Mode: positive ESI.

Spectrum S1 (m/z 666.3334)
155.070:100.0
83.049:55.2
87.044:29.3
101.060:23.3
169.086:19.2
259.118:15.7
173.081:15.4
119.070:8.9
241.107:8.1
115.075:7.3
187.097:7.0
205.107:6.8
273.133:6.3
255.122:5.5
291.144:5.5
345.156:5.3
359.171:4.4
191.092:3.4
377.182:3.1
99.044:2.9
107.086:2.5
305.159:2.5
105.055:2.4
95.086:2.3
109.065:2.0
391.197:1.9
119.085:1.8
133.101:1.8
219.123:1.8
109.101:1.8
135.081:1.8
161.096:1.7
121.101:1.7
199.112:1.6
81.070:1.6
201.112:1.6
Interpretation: Likely formula C30H48O15 ([M+NH4]+, ion C30H52NO15+). Class: Carboxylic acids and derivatives. Retention time: 9.9 min.
Peak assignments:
359.171 C17H27O8+
345.156 C16H25O8+
291.144 C13H23O7+
273.133 C13H21O6+
259.118 C12H19O6+
255.122 C13H19O5+
241.107 C12H17O5+
205.107 C9H17O5+
187.097 C9H15O4+
173.081 C8H13O4+
169.086 C9H13O3+
155.070 C8H11O3+
119.070 C5H11O3+
115.075 C6H11O2+
101.060 C5H9O2+
87.044 C4H7O2+
83.049 C5H7O+

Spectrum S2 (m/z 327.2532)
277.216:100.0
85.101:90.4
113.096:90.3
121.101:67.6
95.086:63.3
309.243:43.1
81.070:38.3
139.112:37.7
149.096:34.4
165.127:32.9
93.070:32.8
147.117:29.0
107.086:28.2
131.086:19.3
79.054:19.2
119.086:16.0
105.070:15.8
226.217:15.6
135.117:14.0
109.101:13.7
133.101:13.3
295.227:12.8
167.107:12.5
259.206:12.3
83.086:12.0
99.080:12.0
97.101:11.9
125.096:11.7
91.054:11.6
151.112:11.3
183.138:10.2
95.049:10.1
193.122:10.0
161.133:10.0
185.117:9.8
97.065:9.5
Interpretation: The ion is C19H35O4+. Class: Fatty Acyls. Retention time: 10.0 min.
Peak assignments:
309.243 C19H33O3+ (H2O lost)
295.227 C18H31O3+ (CH4O lost)
277.216 C18H29O2+ (CH6O2 lost)
259.206 C18H27O+ (CH8O3 lost)
185.117 C10H17O3+
183.138 C11H19O2+
167.107 C10H15O2+
165.127 C11H17O+
161.133 C12H17+
151.112 C10H15O+
149.096 C10H13O+
147.117 C11H15+
139.112 C9H15O+
135.117 C10H15+
133.101 C10H13+
131.086 C10H11+
125.096 C8H13O+
121.101 C9H13+
119.086 C9H11+
113.096 C7H13O+
109.101 C8H13+
107.086 C8H11+
105.070 C8H9+
99.080 C6H11O+
97.101 C7H13+
97.065 C6H9O+
95.086 C7H11+
95.049 C6H7O+
93.070 C7H9+
91.054 C7H7+
85.101 C6H13+
83.086 C6H11+
81.070 C6H9+
79.054 C6H7+

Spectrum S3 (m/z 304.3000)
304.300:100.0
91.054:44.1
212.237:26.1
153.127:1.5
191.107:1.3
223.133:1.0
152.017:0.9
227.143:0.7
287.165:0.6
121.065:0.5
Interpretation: [M]+ of C21H38N: Benzododecinium, CCCCCCCCCCCC[N+](C)(C)Cc1ccccc1, or an isomer much like it. Class: Benzene and substituted derivatives. Retention time: 10.0 min.
Peak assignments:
304.300 C21H38N+ (precursor)
212.237 C14H30N+ (C7H8 lost)
91.054 C7H7+
Possible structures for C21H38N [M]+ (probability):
97% Benzododecinium, CCCCCCCCCCCC[N+](C)(C)Cc1ccccc1
3% not listed

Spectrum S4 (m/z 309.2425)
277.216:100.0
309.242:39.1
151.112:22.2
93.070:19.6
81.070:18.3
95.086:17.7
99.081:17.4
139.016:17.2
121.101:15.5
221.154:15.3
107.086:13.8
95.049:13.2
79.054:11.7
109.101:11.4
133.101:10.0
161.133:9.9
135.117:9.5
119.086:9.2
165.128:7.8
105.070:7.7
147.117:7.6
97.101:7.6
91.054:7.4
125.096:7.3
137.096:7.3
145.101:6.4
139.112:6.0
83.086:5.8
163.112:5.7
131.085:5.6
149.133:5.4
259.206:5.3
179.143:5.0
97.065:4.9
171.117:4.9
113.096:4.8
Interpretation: The ion is C19H33O3+. Class: Fatty Acyls. Retention time: 10.0 min.
Peak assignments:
309.242 C19H33O3+ (precursor)
277.216 C18H29O2+ (CH4O lost)
259.206 C18H27O+ (CH6O2 lost)
221.154 C14H21O2+ (C5H12O lost)
179.143 C12H19O+
165.128 C11H17O+
163.112 C11H15O+
161.133 C12H17+
151.112 C10H15O+
149.133 C11H17+
147.117 C11H15+
145.101 C11H13+
139.112 C9H15O+
137.096 C9H13O+
135.117 C10H15+
133.101 C10H13+
131.085 C10H11+
125.096 C8H13O+
121.101 C9H13+
119.086 C9H11+
113.096 C7H13O+
109.101 C8H13+
107.086 C8H11+
105.070 C8H9+
99.081 C6H11O+
97.101 C7H13+
97.065 C6H9O+
95.086 C7H11+
95.049 C6H7O+
93.070 C7H9+
91.054 C7H7+
83.086 C6H11+
81.070 C6H9+
79.054 C6H7+

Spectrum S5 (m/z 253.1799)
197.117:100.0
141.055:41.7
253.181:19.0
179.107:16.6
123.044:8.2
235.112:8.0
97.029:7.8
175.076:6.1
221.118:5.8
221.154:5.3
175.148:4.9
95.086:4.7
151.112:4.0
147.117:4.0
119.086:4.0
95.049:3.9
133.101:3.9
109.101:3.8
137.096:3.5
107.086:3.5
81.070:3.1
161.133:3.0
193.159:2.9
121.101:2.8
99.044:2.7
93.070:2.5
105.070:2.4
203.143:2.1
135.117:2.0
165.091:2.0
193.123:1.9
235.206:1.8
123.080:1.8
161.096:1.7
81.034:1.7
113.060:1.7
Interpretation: The ion is C15H25O3+. Retention time: 10.0 min.
Peak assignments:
253.181 C15H25O3+ (precursor)
221.154 C14H21O2+ (CH4O lost)
197.117 C11H17O3+ (C4H8 lost)
179.107 C11H15O2+ (C4H10O lost)
175.148 C13H19+ (C2H6O3 lost)
151.112 C10H15O+
147.117 C11H15+
141.055 C7H9O3+
123.044 C7H7O2+
97.029 C5H5O2+
95.086 C7H11+

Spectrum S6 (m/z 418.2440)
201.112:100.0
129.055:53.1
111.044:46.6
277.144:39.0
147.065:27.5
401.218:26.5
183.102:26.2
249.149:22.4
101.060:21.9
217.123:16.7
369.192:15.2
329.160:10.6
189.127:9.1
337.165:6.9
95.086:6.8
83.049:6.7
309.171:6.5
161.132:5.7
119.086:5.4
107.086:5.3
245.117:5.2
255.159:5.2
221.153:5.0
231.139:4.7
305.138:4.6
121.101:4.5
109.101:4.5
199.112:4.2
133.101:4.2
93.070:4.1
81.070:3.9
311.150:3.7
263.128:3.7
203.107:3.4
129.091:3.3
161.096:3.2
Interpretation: The ion is C20H36NO8+. Retention time: 10.1 min.
Peak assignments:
401.218 C20H33O8+ (NH3 lost)
369.192 C19H29O7+ (CH7NO lost)
337.165 C18H25O6+ (C2H11NO2 lost)
329.160 C16H25O7+ (C4H11NO lost)
309.171 C17H25O5+
305.138 C17H21O5+
255.159 C14H23O4+
221.153 C14H21O2+
217.123 C14H17O2+
201.112 C10H17O4+
199.112 C14H15O+
189.127 C13H17O+
183.102 C10H15O3+
161.132 C12H17+
147.065 C6H11O4+
133.101 C10H13+
129.055 C6H9O3+
121.101 C9H13+
119.086 C9H11+
111.044 C6H7O2+
109.101 C8H13+
107.086 C8H11+
101.060 C5H9O2+
95.086 C7H11+
93.070 C7H9+
83.049 C5H7O+

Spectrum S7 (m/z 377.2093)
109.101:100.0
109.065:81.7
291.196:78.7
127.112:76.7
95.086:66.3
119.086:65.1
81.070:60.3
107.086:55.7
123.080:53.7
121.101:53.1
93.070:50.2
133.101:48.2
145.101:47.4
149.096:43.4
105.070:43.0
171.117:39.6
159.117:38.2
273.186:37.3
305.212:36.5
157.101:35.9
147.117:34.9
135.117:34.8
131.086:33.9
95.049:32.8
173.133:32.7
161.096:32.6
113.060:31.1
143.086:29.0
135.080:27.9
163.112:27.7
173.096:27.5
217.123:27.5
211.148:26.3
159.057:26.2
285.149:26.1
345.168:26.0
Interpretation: Best ion formula, uncertain: C20H34KO4+. Retention time: 10.1 min.
Peak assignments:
305.212 C19H29O3+ (CH5KO lost)
291.196 C18H27O3+ (C2H7KO lost)
273.186 C18H25O2+
173.133 C13H17+
173.096 C12H13O+
171.117 C13H15+
163.112 C11H15O+
161.096 C11H13O+
159.117 C12H15+
159.057 C9H12K+
157.101 C12H13+
149.096 C10H13O+
147.117 C11H15+
145.101 C11H13+
143.086 C11H11+
135.117 C10H15+
135.080 C9H11O+
133.101 C10H13+
131.086 C10H11+
127.112 C8H15O+
123.080 C8H11O+
121.101 C9H13+
119.086 C9H11+
113.060 C6H9O2+
109.101 C8H13+
109.065 C7H9O+
107.086 C8H11+
105.070 C8H9+
95.086 C7H11+
95.049 C6H7O+
93.070 C7H9+
81.070 C6H9+

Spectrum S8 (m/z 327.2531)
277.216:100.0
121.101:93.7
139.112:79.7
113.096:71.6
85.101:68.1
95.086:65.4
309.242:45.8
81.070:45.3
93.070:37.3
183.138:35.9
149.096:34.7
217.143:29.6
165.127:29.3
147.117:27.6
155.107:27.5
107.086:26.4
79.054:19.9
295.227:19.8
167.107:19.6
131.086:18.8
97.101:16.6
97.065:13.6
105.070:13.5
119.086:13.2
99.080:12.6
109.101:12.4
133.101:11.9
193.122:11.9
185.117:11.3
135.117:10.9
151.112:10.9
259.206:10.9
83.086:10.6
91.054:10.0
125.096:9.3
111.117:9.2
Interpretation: The ion is C19H35O4+. Retention time: 10.1 min.
Peak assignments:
309.242 C19H33O3+ (H2O lost)
295.227 C18H31O3+ (CH4O lost)
277.216 C18H29O2+ (CH6O2 lost)
259.206 C18H27O+ (CH8O3 lost)
217.143 C11H21O4+
185.117 C10H17O3+
183.138 C11H19O2+
167.107 C10H15O2+
165.127 C11H17O+
155.107 C9H15O2+
151.112 C10H15O+
149.096 C10H13O+
147.117 C11H15+
139.112 C9H15O+
135.117 C10H15+
133.101 C10H13+
131.086 C10H11+
125.096 C8H13O+
121.101 C9H13+
119.086 C9H11+
113.096 C7H13O+
111.117 C8H15+
109.101 C8H13+
107.086 C8H11+
105.070 C8H9+
99.080 C6H11O+
97.101 C7H13+
97.065 C6H9O+
95.086 C7H11+
93.070 C7H9+
91.054 C7H7+
85.101 C6H13+
83.086 C6H11+
81.070 C6H9+
79.054 C6H7+

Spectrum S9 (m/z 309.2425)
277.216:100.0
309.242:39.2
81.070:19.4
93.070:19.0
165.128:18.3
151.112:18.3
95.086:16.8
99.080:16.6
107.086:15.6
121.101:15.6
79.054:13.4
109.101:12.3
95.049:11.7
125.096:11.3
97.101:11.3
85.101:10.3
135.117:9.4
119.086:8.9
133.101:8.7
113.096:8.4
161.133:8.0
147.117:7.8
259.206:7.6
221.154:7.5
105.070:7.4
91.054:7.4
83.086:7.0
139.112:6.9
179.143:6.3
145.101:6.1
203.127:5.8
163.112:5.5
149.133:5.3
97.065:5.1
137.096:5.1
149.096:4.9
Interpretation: The ion is C19H33O3+. Retention time: 10.1 min.
Peak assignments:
309.242 C19H33O3+ (precursor)
277.216 C18H29O2+ (CH4O lost)
259.206 C18H27O+ (CH6O2 lost)
221.154 C14H21O2+ (C5H12O lost)
179.143 C12H19O+
165.128 C11H17O+
163.112 C11H15O+
161.133 C12H17+
151.112 C10H15O+
149.133 C11H17+
149.096 C10H13O+
147.117 C11H15+
145.101 C11H13+
139.112 C9H15O+
137.096 C9H13O+
135.117 C10H15+
133.101 C10H13+
125.096 C8H13O+
121.101 C9H13+
119.086 C9H11+
113.096 C7H13O+
109.101 C8H13+
107.086 C8H11+
105.070 C8H9+
99.080 C6H11O+
97.101 C7H13+
97.065 C6H9O+
95.086 C7H11+
95.049 C6H7O+
93.070 C7H9+
91.054 C7H7+
85.101 C6H13+
83.086 C6H11+
81.070 C6H9+
79.054 C6H7+

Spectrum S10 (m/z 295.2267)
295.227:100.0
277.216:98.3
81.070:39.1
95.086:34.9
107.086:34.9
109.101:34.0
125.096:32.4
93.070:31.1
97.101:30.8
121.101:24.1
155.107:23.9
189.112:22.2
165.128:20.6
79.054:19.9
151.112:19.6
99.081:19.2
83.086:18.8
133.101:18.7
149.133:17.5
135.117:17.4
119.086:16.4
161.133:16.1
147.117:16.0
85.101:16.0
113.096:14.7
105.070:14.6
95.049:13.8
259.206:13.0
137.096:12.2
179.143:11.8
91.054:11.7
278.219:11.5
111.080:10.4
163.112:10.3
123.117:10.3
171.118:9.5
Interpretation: The ion is C18H31O3+. Possibly an in-source product of S8. Retention time: 10.2 min.
Peak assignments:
295.227 C18H31O3+ (precursor)
277.216 C18H29O2+ (H2O lost)
259.206 C18H27O+ (2 H2O lost)
179.143 C12H19O+
165.128 C11H17O+
163.112 C11H15O+
161.133 C12H17+
155.107 C9H15O2+
151.112 C10H15O+
149.133 C11H17+
147.117 C11H15+
137.096 C9H13O+
135.117 C10H15+
133.101 C10H13+
125.096 C8H13O+
123.117 C9H15+
121.101 C9H13+
119.086 C9H11+
113.096 C7H13O+
111.080 C7H11O+
109.101 C8H13+
107.086 C8H11+
105.070 C8H9+
99.081 C6H11O+
97.101 C7H13+
95.086 C7H11+
95.049 C6H7O+
93.070 C7H9+
91.054 C7H7+
85.101 C6H13+
83.086 C6H11+
81.070 C6H9+
79.054 C6H7+

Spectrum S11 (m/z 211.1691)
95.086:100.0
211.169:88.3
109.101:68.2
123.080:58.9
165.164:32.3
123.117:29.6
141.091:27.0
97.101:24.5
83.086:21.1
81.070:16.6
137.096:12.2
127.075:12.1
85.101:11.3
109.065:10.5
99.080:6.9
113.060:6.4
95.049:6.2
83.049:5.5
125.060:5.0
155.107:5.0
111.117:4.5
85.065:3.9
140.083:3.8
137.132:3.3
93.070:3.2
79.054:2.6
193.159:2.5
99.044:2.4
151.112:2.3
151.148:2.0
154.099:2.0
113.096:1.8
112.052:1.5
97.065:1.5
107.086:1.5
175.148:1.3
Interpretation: Likely formula C13H22O2 ([M+H]+, ion C13H23O2+). Retention time: 10.2 min.
Peak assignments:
211.169 C13H23O2+ (precursor)
165.164 C12H21+ (CH2O2 lost)
155.107 C9H15O2+ (C4H8 lost)
141.091 C8H13O2+ (C5H10 lost)
137.096 C9H13O+ (C4H10O lost)
127.075 C7H11O2+ (C6H12 lost)
125.060 C7H9O2+ (C6H14 lost)
123.117 C9H15+ (C4H8O2 lost)
123.080 C8H11O+ (C5H12O lost)
113.060 C6H9O2+ (C7H14 lost)
111.117 C8H15+
109.101 C8H13+
109.065 C7H9O+
99.080 C6H11O+
97.101 C7H13+
95.086 C7H11+
95.049 C6H7O+
85.101 C6H13+
83.086 C6H11+
83.049 C5H7O+
81.070 C6H9+

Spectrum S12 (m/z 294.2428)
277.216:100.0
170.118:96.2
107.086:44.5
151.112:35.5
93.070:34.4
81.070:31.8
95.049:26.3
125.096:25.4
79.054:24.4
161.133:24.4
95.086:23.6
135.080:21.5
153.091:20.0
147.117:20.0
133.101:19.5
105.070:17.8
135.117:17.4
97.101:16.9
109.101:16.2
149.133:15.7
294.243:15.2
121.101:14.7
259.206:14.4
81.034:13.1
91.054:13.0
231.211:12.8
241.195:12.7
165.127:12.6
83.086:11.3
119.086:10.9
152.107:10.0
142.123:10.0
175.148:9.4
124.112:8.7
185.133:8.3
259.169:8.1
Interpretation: The ion is C18H32NO2+. Retention time: 10.2 min.
Peak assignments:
294.243 C18H32NO2+ (precursor)
277.216 C18H29O2+ (NH3 lost)
259.206 C18H27O+ (H2O + NH3 lost)
241.195 C18H25+ (2 H2O + NH3 lost)
231.211 C17H27+ (CH5NO2 lost)
175.148 C13H19+
170.118 C9H16NO2+
165.127 C11H17O+
161.133 C12H17+
153.091 C9H13O2+
152.107 C9H14NO+
151.112 C10H15O+
149.133 C11H17+
147.117 C11H15+
142.123 C8H16NO+
135.117 C10H15+
135.080 C9H11O+
133.101 C10H13+
125.096 C8H13O+
124.112 C8H14N+
121.101 C9H13+
119.086 C9H11+
109.101 C8H13+
107.086 C8H11+
105.070 C8H9+
97.101 C7H13+
95.086 C7H11+
95.049 C6H7O+
93.070 C7H9+
91.054 C7H7+
83.086 C6H11+
81.070 C6H9+
81.034 C5H5O+
79.054 C6H7+

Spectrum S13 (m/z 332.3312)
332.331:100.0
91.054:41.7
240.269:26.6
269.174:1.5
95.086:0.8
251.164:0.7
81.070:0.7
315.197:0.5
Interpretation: [M]+ of C23H42N: Benzyl-dimethyl-tetradecylammonium, CCCCCCCCCCCCCC[N+](C)(C)Cc1ccccc1, or an isomer much like it. Class: Benzene and substituted derivatives. Retention time: 10.2 min.
Peak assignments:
332.331 C23H42N+ (precursor)
240.269 C16H34N+ (C7H8 lost)
91.054 C7H7+
Possible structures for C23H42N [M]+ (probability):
97% Benzyl-dimethyl-tetradecylammonium, CCCCCCCCCCCCCC[N+](C)(C)Cc1ccccc1
3% not listed

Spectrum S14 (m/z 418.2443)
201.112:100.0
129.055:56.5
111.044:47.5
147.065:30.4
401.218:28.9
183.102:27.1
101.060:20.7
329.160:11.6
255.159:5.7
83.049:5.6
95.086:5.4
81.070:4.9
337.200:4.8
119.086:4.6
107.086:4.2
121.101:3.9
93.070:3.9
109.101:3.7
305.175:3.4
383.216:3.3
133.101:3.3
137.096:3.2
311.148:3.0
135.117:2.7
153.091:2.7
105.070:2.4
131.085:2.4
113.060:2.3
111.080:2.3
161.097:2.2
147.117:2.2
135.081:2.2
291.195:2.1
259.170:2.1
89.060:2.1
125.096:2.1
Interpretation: The ion is C20H36NO8+. Retention time: 10.3 min.
Peak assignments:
401.218 C20H33O8+ (NH3 lost)
329.160 C16H25O7+ (C4H11NO lost)
255.159 C14H23O4+
201.112 C10H17O4+
183.102 C10H15O3+
147.065 C6H11O4+
129.055 C6H9O3+
119.086 C9H11+
111.044 C6H7O2+
107.086 C8H11+
101.060 C5H9O2+
95.086 C7H11+
83.049 C5H7O+
81.070 C6H9+

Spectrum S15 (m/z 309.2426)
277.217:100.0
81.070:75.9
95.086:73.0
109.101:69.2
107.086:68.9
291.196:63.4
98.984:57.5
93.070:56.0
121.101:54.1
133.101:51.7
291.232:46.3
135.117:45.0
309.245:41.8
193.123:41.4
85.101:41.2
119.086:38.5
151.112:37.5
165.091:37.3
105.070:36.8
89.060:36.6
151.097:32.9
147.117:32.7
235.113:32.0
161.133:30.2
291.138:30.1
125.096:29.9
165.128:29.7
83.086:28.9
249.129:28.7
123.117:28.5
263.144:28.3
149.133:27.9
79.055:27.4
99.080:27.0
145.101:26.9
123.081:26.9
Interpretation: The ion is C19H33O3+. Class: Fatty Acyls. Retention time: 10.3 min.
Peak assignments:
309.245 C19H33O3+ (precursor)
291.232 C19H31O2+ (H2O lost)
277.217 C18H29O2+ (CH4O lost)
193.123 C12H17O2+
165.128 C11H17O+
165.091 C10H13O2+
161.133 C12H17+
151.112 C10H15O+
149.133 C11H17+
147.117 C11H15+
145.101 C11H13+
135.117 C10H15+
133.101 C10H13+
125.096 C8H13O+
123.117 C9H15+
123.081 C8H11O+
121.101 C9H13+
119.086 C9H11+
109.101 C8H13+
107.086 C8H11+
105.070 C8H9+
99.080 C6H11O+
95.086 C7H11+
93.070 C7H9+
85.101 C6H13+
83.086 C6H11+
81.070 C6H9+
79.055 C6H7+

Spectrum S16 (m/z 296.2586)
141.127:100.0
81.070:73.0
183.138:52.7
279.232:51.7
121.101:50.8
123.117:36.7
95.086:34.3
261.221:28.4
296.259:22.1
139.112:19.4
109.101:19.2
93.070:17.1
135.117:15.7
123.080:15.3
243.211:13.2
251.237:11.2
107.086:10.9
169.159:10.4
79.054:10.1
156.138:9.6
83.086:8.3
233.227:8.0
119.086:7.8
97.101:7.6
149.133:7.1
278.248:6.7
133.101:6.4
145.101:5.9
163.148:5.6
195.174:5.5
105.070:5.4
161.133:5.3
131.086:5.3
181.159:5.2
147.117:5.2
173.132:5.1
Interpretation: The ion is C18H34NO2+. Retention time: 10.3 min.
Peak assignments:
296.259 C18H34NO2+ (precursor)
279.232 C18H31O2+ (NH3 lost)
278.248 C18H32NO+ (H2O lost)
261.221 C18H29O+ (H2O + NH3 lost)
251.237 C17H31O+ (CH3NO lost)
243.211 C18H27+ (2 H2O + NH3 lost)
233.227 C17H29+ (CH5NO2 lost)
195.174 C13H23O+
183.138 C11H19O2+
181.159 C12H21O+
169.159 C11H21O+
163.148 C12H19+
161.133 C12H17+
156.138 C9H18NO+
149.133 C11H17+
147.117 C11H15+
145.101 C11H13+
141.127 C9H17O+
139.112 C9H15O+
135.117 C10H15+
133.101 C10H13+
131.086 C10H11+
123.117 C9H15+
123.080 C8H11O+
121.101 C9H13+
119.086 C9H11+
109.101 C8H13+
107.086 C8H11+
105.070 C8H9+
97.101 C7H13+
95.086 C7H11+
93.070 C7H9+
83.086 C6H11+
81.070 C6H9+
79.054 C6H7+

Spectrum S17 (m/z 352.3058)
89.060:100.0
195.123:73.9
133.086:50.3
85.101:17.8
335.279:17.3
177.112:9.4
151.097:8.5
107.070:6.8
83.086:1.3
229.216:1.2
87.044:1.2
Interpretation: Likely formula C18H38O5 ([M+NH4]+, ion C18H42NO5+). Class: Organooxygen compounds. Retention time: 10.4 min.
Peak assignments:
335.279 C18H39O5+ (NH3 lost)
195.123 C8H19O5+
151.097 C6H15O4+
107.070 C4H11O3+
85.101 C6H13+
Possible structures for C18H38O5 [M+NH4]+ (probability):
37% 2-[2-[2-(2-decoxyethoxy)ethoxy]ethoxy]ethanol, CCCCCCCCCCOCCOCCOCCOCCO
5% 2-[2-[2-[2-(8-methylnonoxy)ethoxy]ethoxy]ethoxy]ethanol, CC(C)CCCCCCCOCCOCCOCCOCCO
58% not listed

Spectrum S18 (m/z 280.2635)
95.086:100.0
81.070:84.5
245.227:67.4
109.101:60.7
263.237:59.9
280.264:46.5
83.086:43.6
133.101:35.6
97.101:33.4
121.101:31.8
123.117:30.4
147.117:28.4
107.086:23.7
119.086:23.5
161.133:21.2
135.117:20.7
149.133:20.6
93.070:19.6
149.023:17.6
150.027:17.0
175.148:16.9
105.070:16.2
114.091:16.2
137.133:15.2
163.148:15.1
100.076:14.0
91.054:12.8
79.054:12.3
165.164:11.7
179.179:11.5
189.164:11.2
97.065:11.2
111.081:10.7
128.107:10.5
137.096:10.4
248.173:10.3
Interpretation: The ion is C18H34NO+. Class: Fatty Acyls. Retention time: 10.5 min.
Peak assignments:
280.264 C18H34NO+ (precursor)
263.237 C18H31O+ (NH3 lost)
245.227 C18H29+ (H2O + NH3 lost)
179.179 C13H23+
165.164 C12H21+
163.148 C12H19+
149.133 C11H17+
147.117 C11H15+
137.133 C10H17+
137.096 C9H13O+
135.117 C10H15+
133.101 C10H13+
128.107 C7H14NO+
123.117 C9H15+
121.101 C9H13+
119.086 C9H11+
114.091 C6H12NO+
111.081 C7H11O+
109.101 C8H13+
107.086 C8H11+
105.070 C8H9+
100.076 C5H10NO+
97.101 C7H13+
97.065 C6H9O+
95.086 C7H11+
93.070 C7H9+
91.054 C7H7+
83.086 C6H11+
81.070 C6H9+
79.054 C6H7+

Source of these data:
Source given for the study: environmental samples
Acquired on: Q Exactive
Preparation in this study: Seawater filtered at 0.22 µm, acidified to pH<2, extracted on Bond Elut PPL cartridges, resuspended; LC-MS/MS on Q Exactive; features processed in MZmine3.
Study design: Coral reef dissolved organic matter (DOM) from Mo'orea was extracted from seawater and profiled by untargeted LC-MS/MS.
Material: seawater DOM (PPL extract)
Setting: coral reef, Mo'orea
Method: Q Exactive LC-MS/MS, PPL extract
Data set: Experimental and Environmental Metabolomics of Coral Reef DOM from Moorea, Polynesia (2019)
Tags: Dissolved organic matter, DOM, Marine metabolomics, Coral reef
